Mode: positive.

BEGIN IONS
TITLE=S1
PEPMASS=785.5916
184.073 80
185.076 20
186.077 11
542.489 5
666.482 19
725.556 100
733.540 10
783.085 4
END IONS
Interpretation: No annotation. RT = 5.8 min

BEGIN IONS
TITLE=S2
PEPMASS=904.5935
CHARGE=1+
341.306 5 C21H41O3+
627.534 100 C41H71O4+
887.564 16 C47H84O13P+ (NH3 lost)
904.592 17 C47H87NO13P+ (precursor)
END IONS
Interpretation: Likely formula C47H83O13P ([M+NH4]+, ion C47H87NO13P+). RT = 5.7 min

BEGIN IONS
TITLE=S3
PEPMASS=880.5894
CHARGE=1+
184.073 8 C5H15NO4P+
603.536 100 C39H71O4+
863.567 15 C45H84O13P+ (NH3 lost)
880.588 77 C45H87NO13P+ (precursor)
END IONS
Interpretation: Likely formula C45H83O13P ([M+NH4]+, ion C45H87NO13P+). RT = 5.8 min

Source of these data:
Organism or sample type: Rattus norvegicus
Study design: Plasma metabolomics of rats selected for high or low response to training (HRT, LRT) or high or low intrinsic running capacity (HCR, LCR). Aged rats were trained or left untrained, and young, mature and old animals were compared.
Run details: strain: low capacity runner (LCR); method: RP LC-QTOF; treatment: untrained control; material: plasma; time: 14 week of age; sex: Male
Project: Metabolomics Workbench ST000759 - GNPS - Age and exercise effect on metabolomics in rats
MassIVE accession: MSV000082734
